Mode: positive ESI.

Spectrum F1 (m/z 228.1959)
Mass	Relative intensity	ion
95.0856	100.0	C7H11+
109.1012	46.1	C8H13+
175.1484	44.0	C13H19+ (2 H2O + NH3 lost)
81.0701	41.9	C6H9+
83.0857	33.3	C6H11+
67.0546	21.7	C5H7+
97.1013	20.7	C7H13+
193.1591	19.2	C13H21O+ (H2O + NH3 lost)
69.0703	17.3	C5H9+
133.1012	14.9	C10H13+ (C3H13NO2 lost)
121.1013	14.8	C9H13+
55.0548	14.1	C4H7+
119.0856	11.9	C9H11+
93.0699	11.6	C7H9+
228.1979	10.9	precursor
123.1169	8.5	C9H15+
107.0855	8.3	C8H11+
147.1171	8.1	C11H15+ (C2H11NO2 lost)
135.1170	8.0	C10H15+ (C3H11NO2 lost)
212.0657	7.9
151.1484	7.7	C11H19+ (C2H7NO2 lost)
96.0889	7.2
97.0648	6.8	C6H9O+
177.1638	6.6
111.0804	6.5	C7H11O+
163.9408	6.3
79.0543	6.3	C6H7+
85.0650	5.9	C5H9O+
Interpretation: The ion is C13H26NO2+. Retention 3.4 min.

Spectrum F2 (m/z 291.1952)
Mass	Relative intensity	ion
151.0754	100.0	C9H11O2+
291.1950	76.7	precursor
207.1384	51.7	C13H19O2+ (C5H8O lost)
80.9482	38.0
81.0700	33.5	C6H9+
273.1854	29.6	C18H25O2+ (H2O lost)
95.0856	26.1	C7H11+
121.1008	25.8	C9H13+
123.1172	25.0	C9H15+
105.0698	23.7	C8H9+
189.1273	22.4	C13H17O+
145.0495	21.4
193.1384	20.4
202.1080	13.3
91.0542	12.2	C7H7+
133.0648	11.7	C9H9O+
157.1018	11.1	C12H13+
93.0698	10.9	C7H9+
131.0855	10.7	C10H11+
71.0858	10.6	C5H11+
67.0546	9.9	C5H7+
133.1008	9.6	C10H13+
107.0854	9.4	C8H11+
147.1170	9.3	C11H15+
111.0805	9.1	C7H11O+
123.0804	9.0	C8H11O+
149.0962	8.7	C10H13O+
69.0701	8.5	C5H9+
Interpretation: The ion is C18H27O3+. Retention 3.5 min.

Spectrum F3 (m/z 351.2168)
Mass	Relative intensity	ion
115.0754	100.0	C6H11O2+
101.0597	52.5	C5H9O2+
83.0493	49.9	C5H7O+
55.0547	22.8	C4H7+
116.0788	15.7
133.0858	12.5
73.0651	9.4	C4H9O+
183.1022	6.7	C10H15O3+
84.0528	6.2
119.0707	6.0	C5H11O3+
102.0631	5.5
351.2156	4.8	precursor
215.1281	4.2	C11H19O4+
59.0495	4.1	C3H7O+
69.0701	4.1	C5H9+
233.1384	4.0
93.0701	3.8
201.1120	3.6
79.0544	3.5
80.9480	3.5
125.0960	3.5
107.0493	3.2
Interpretation: The ion is C20H31O5+. Retention 3.5 min.

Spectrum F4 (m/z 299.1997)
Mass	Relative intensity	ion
299.2001	100.0	precursor
157.1020	44.6	C12H13+
129.0701	39.6	C10H9+
143.0859	37.9	C11H11+
95.0857	35.0	C7H11+
171.1175	31.3	C13H15+
117.0702	29.6	C9H9+
81.0702	27.7	C6H9+
119.0860	26.6	C9H11+
281.1899	26.1	C20H25O+ (H2O lost)
93.0701	24.9	C7H9+
131.0861	22.5	C10H11+
91.0544	21.6	C7H7+
263.1791	21.4	C20H23+ (2 H2O lost)
169.1012	21.0	C13H13+
67.0547	19.8	C5H7+
185.1328	19.0	C14H17+
79.0544	17.8	C6H7+
145.1015	12.2	C11H13+
133.1015	11.8	C10H13+
121.1012	11.2	C9H13+
240.2336	10.8
107.0858	10.7	C8H11+
197.1327	10.1	C15H17+
183.1172	10.0	C14H15+
105.0701	9.9	C8H9+
159.1169	9.6	C12H15+
211.1125	9.2	C15H15O+ (C5H12O lost)
Interpretation: The ion is C20H27O2+. Retention 3.5 min.

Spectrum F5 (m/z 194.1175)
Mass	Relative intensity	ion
194.1177	100.0	precursor
135.0441	54.9	C8H7O2+ (C3H9N lost)
58.0656	17.3	C3H8N+
107.0493	3.2	C7H7O+ (C4H9NO lost)
136.0475	2.4
89.0597	2.2
Interpretation: Ion C11H16NO2+, likely [M]+ of C11H16NO2; structure open. Retention 3.5 min.
Ranked candidates for C11H16NO2 [M]+: (4-carboxyphenyl)methyl-trimethylazanium, C[N+](C)(C)Cc1ccc(C(=O)O)cc1 57%; (3-carboxyphenyl)methyl-trimethylazanium, C[N+](C)(C)Cc1cccc(C(=O)O)c1 6%; not listed 37%

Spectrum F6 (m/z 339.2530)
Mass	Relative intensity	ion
137.0963	100.0	C9H13O+
339.2522	60.8	precursor
81.0702	32.2	C6H9+
135.0806	26.2	C9H11O+
163.1119	24.2	C11H15O+
247.2065	22.4	C17H27O+ (C3H8O3 lost)
265.2167	17.5	C17H29O2+ (C3H6O2 lost)
95.0856	17.2	C7H11+
121.1014	17.1	C9H13+
107.0854	9.7	C8H11+
93.0701	9.3	C7H9+
293.1764	8.9
133.1014	8.6	C10H13+
159.1174	8.6	C12H15+
95.0492	7.3	C6H7O+
135.1170	7.3	C10H15+
149.0965	7.1	C10H13O+
109.1013	6.9	C8H13+
71.0497	6.9	C4H7O+
321.2423	6.8	C20H33O3+ (H2O lost)
119.0855	6.4	C9H11+
57.0705	6.2	C4H9+
57.0340	6.1	C3H5O+
74.0967	5.8
177.1265	5.7
67.0547	5.5	C5H7+
111.0804	5.5	C7H11O+
123.1167	5.3	C9H15+
Interpretation: The ion is C20H35O4+. Retention 3.7 min.

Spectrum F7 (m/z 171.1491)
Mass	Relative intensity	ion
171.1494	100.0	precursor
89.0711	86.8	C3H9N2O+ (C6H10 lost)
100.1121	74.6	C6H14N+ (C3H5NO lost)
72.0447	52.8	C3H6NO+ (C6H13N lost)
142.1466	48.1
148.9773	39.7
88.9527	37.5
130.0610	24.1
130.9664	23.1
83.0858	15.6	C6H11+ (C3H8N2O lost)
107.9505	10.8
72.0811	9.4	C4H10N+ (C5H9NO lost)
113.1073	9.1	C6H13N2+ (C3H6O lost)
125.9615	7.9
106.9633	7.9
69.0701	7.9	C5H9+
55.0547	6.9	C4H7+
107.0856	4.4	C8H11+ (CH8N2O lost)
147.9449	4.3
111.0802	3.7	C7H11O+ (C2H8N2 lost)
97.0075	3.1
148.0179	2.9
Interpretation: Ion C9H19N2O+, likely [M+H]+ of C9H18N2O; structure open. Retention 3.7 min.
Ranked candidates for C9H18N2O [M+H]+: 3-Cyclohexyl-1,1-dimethylurea, CN(C)C(=O)NC1CCCCC1 33%; 1-Cyclohexyl-3-ethylurea, CCNC(=O)NC1CCCCC1 4%; not listed 63%

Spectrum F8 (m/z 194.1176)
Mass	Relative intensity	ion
194.1177	100.0	precursor
135.0442	57.1	C8H7O2+ (C3H9N lost)
58.0656	16.3	C3H8N+
107.0491	3.2	C7H7O+ (C4H9NO lost)
89.0600	2.6
136.0476	2.6
Interpretation: Ion C11H16NO2+, likely [M]+ of C11H16NO2; structure open. Retention 3.7 min.
Ranked candidates for C11H16NO2 [M]+: (4-carboxyphenyl)methyl-trimethylazanium, C[N+](C)(C)Cc1ccc(C(=O)O)cc1 57%; (3-carboxyphenyl)methyl-trimethylazanium, C[N+](C)(C)Cc1cccc(C(=O)O)c1 6%; not listed 37%

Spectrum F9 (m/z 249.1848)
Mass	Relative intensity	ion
93.0699	100.0	C7H9+
249.1846	96.1	precursor
79.0544	66.8	C6H7+
147.1170	66.8	C11H15+
121.1012	62.1	C9H13+
135.1169	61.5	C10H15+
107.0856	58.3	C8H11+
133.1012	50.9	C10H13+
81.0700	39.5	C6H9+
105.0700	39.1	C8H9+
119.0856	38.1	C9H11+
95.0855	36.8	C7H11+
69.0702	34.8	C5H9+
91.0542	32.5	C7H7+
162.0431	27.9
67.0546	27.5	C5H7+
189.1637	25.9	C14H21+ (C2H4O2 lost)
109.1014	22.0	C8H13+
55.0548	20.1	C4H7+
80.9479	19.8
149.1324	19.7	C11H17+
161.0960	19.3	C11H13O+ (C5H12O lost)
193.1227	16.8	C12H17O2+ (C4H8 lost)
175.1127	16.6	C12H15O+ (C4H10O lost)
231.1742	15.3	C16H23O+ (H2O lost)
203.1431	15.3	C14H19O+ (C2H6O lost)
83.0857	14.6	C6H11+
213.1635	13.7	C16H21+ (2 H2O lost)
Interpretation: The ion is C16H25O2+. Retention 3.7 min.

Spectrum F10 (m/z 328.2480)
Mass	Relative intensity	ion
81.0701	100.0	C6H9+
95.0855	77.3	C7H11+
69.0702	66.9	C5H9+
107.0854	52.6	C8H11+
67.0546	52.2	C5H7+
93.0700	51.9	C7H9+
79.0544	51.4	C6H7+
121.1017	48.5	C9H13+
91.0542	43.8	C7H7+
131.0856	39.9	C10H11+
105.0701	38.9	C8H9+
99.0441	37.2	C5H7O2+
133.1014	37.1	C10H13+
202.1082	36.8	C9H16NO4+
123.1168	36.5	C9H15+
98.9842	36.3
275.2003	33.9	C18H27O2+ (2 H2O + NH3 lost)
135.0809	33.3	C9H11O+
119.0855	33.1	C9H11+
109.1012	31.6	C8H13+
95.0494	30.1	C6H7O+
153.0914	29.7	C9H13O2+
143.0949	16.5
99.0804	15.7	C6H11O+
139.1117	15.5	C9H15O+
173.1326	15.4	C13H17+
71.0857	15.3	C5H11+
147.1171	15.0	C11H15+
Interpretation: The ion is C18H34NO4+. Retention 3.8 min.

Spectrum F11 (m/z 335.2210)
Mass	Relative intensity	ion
335.2201	100.0	precursor
119.0857	89.1	C9H11+
93.0699	69.6	C7H9+
105.0700	67.9	C8H9+
117.0698	67.6	C9H9+
133.1014	59.4	C10H13+
131.0855	57.2	C10H11+
91.0543	56.5	C7H7+
299.2003	52.1	C20H27O2+ (2 H2O lost)
95.0856	50.8	C7H11+
81.0699	50.4	C6H9+
317.2097	50.1	C20H29O3+ (H2O lost)
121.1014	49.5	C9H13+
79.0546	46.1	C6H7+
143.0854	44.1	C11H11+
145.1011	40.3	C11H13+
67.0546	39.2	C5H7+
129.0699	37.5	C10H9+
161.0962	35.0	C11H13O+
109.1015	34.5	C8H13+
171.1171	34.4	C13H15+
149.0960	33.0	C10H13O+
157.1011	33.0	C12H13+
111.0441	32.4	C6H7O2+
191.1435	32.0	C13H19O+
71.0860	30.9	C5H11+
55.0547	30.9	C4H7+
107.0855	30.5	C8H11+
Interpretation: Ion C20H31O4+, likely [M+H]+ of C20H30O4; structure open. Retention 3.8 min.

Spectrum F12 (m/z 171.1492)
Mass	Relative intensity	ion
171.1494	100.0	precursor
89.0710	80.6	C3H9N2O+ (C6H10 lost)
100.1121	72.8	C6H14N+ (C3H5NO lost)
72.0447	55.7	C3H6NO+ (C6H13N lost)
142.1467	32.9
148.9774	26.7
88.9526	26.4
130.0614	26.3
83.0857	16.6	C6H11+ (C3H8N2O lost)
130.9666	16.6
55.0548	7.7	C4H7+
113.1075	7.4	C6H13N2+ (C3H6O lost)
69.0702	4.3	C5H9+
107.9506	4.1
125.9612	4.1
147.9451	3.3
106.9631	3.2
89.9398	3.2
129.0694	2.8
97.0645	2.7
Interpretation: Ion C9H19N2O+, likely [M+H]+ of C9H18N2O; structure open. Retention 4.0 min.
Ranked candidates for C9H18N2O [M+H]+: 3-Cyclohexyl-1,1-dimethylurea, CN(C)C(=O)NC1CCCCC1 33%; 1-Cyclohexyl-3-ethylurea, CCNC(=O)NC1CCCCC1 4%; not listed 63%

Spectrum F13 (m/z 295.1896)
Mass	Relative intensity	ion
137.0598	100.0	C8H9O2+
277.1797	33.4	C17H25O3+ (H2O lost)
81.0700	32.7	C6H9+
97.0286	32.1	C5H5O2+
133.0650	29.3	C9H9O+
95.0854	27.2	C7H11+
123.1167	26.7	C9H15+
57.0704	24.6	C4H9+
277.2157	22.8
109.1011	19.6	C8H13+
231.1747	19.4	C16H23O+ (CH2O2 + H2O lost)
295.1900	18.2	precursor
111.0442	16.0	C6H7O2+
107.0855	15.8	C8H11+
249.1857	15.3	C16H25O2+ (CH2O2 lost)
102.0915	15.0
93.0698	14.7	C7H9+
99.0807	13.9	C6H11O+
109.0651	13.2	C7H9O+
133.1011	8.5	C10H13+
121.1012	8.5	C9H13+
67.0546	8.2	C5H7+
202.1080	7.9
69.0703	7.8	C5H9+
83.0856	7.5	C6H11+
143.0943	7.5
203.1797	7.1	C15H23+ (C2H4O4 lost)
123.0802	7.1	C8H11O+
Interpretation: The ion is C17H27O4+. Retention 4.0 min.

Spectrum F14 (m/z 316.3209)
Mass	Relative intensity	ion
316.3211	100.0	precursor
106.0864	13.0
88.0758	9.2
298.3102	4.0	C19H40NO+ (H2O lost)
70.0655	3.4
57.0704	3.3	C4H9+
71.0859	2.3	C5H11+
102.0914	1.7
85.1014	1.3	C6H13+
Interpretation: The ion is C19H42NO2+. Retention 4.2 min.

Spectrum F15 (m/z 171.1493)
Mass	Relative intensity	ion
171.1494	100.0	precursor
89.0711	76.3	C3H9N2O+ (C6H10 lost)
100.1122	60.9	C6H14N+ (C3H5NO lost)
72.0447	58.3	C3H6NO+ (C6H13N lost)
130.0614	33.9
88.9528	18.7
148.9776	17.7
142.1466	17.6
83.0858	17.4	C6H11+ (C3H8N2O lost)
130.9666	8.1
55.0548	7.4	C4H7+
113.1071	4.3	C6H13N2+ (C3H6O lost)
147.9452	3.6
125.9613	3.4
72.0812	3.3	C4H10N+ (C5H9NO lost)
148.9438	3.1
88.9081	2.8
69.0704	2.7
106.9633	2.6
Interpretation: Ion C9H19N2O+, likely [M+H]+ of C9H18N2O; structure open. Retention 4.2 min.

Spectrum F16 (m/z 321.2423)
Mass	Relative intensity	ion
321.2422	100.0	precursor
151.1119	52.8	C10H15O+
179.1430	24.8	C12H19O+
303.2317	15.3	C20H31O2+ (H2O lost)
81.0702	14.3	C6H9+
95.0855	11.2	C7H11+
133.1011	8.4	C10H13+
123.0805	8.3	C8H11O+
107.0856	8.2	C8H11+
93.0700	5.1	C7H9+
119.0857	4.9	C9H11+
265.1790	4.9	C16H25O3+ (C4H8 lost)
109.1012	4.7	C8H13+
67.0546	4.5	C5H7+
147.1172	4.2	C11H15+
55.0547	3.8	C4H7+
121.1011	3.8	C9H13+
69.0701	3.5	C5H9+
123.1169	3.3	C9H15+
109.0649	3.2	C7H9O+
149.1321	3.1	C11H17+
105.0700	3.0	C8H9+
165.1273	3.0	C11H17O+
97.0646	2.9	C6H9O+
57.0704	2.8	C4H9+
152.1149	2.8
97.1013	2.6	C7H13+
131.0856	2.6	C10H11+
Interpretation: The ion is C20H33O3+. Retention 4.3 min.

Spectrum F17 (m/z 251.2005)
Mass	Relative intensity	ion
133.0649	100.0	C9H9O+
95.0856	27.3	C7H11+
141.0912	23.6	C8H13O2+
81.0701	23.3	C6H9+
109.1013	12.4	C8H13+
67.0546	10.2	C5H7+
71.0859	7.6	C5H11+
251.2014	7.6	precursor
134.0684	6.1
135.1170	5.5	C10H15+
121.1014	5.5	C9H13+
123.1171	5.2	C9H15+
107.0855	5.2	C8H11+
93.0700	5.1	C7H9+
99.0806	4.1	C6H11O+
79.0545	3.2
Interpretation: The ion is C16H27O2+. Retention 4.4 min.

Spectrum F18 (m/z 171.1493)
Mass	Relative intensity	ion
171.1494	100.0	precursor
89.0710	76.4	C3H9N2O+ (C6H10 lost)
72.0447	55.1	C3H6NO+ (C6H13N lost)
100.1121	50.0	C6H14N+ (C3H5NO lost)
130.0613	38.2
148.9771	19.0
83.0858	16.7	C6H11+ (C3H8N2O lost)
88.9527	10.1
130.9663	9.9
147.9455	4.6
142.1467	4.2
55.0548	3.8	C4H7+
72.0814	3.1
148.9438	2.9
59.0610	2.9
88.9083	2.6
69.0704	2.4
Interpretation: Ion C9H19N2O+, likely [M+H]+ of C9H18N2O; structure open. Retention 4.4 min.

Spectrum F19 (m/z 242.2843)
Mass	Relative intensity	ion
242.2845	100.0	precursor
57.0704	40.8	C4H9+
71.0859	29.0	C5H11+
85.1014	17.7	C6H13+
175.0162	2.4
69.0702	1.3
Interpretation: The ion is C16H36N+. Retention 4.5 min.

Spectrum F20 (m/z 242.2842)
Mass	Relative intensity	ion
242.2844	100.0	precursor
57.0704	39.2	C4H9+
71.0859	27.7	C5H11+
85.1014	18.7	C6H13+
Interpretation: The ion is C16H36N+. Likely class: Organonitrogen compounds. Retention 4.7 min.

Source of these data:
Source given for the study: environmental samples
Mass spectrometer: Q Exactive
Study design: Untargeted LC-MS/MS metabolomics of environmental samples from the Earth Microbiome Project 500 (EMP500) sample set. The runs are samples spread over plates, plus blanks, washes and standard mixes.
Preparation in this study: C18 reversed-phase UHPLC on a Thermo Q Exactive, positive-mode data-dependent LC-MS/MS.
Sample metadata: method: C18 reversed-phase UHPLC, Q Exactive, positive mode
Data set: EMP 500 Metabolomics
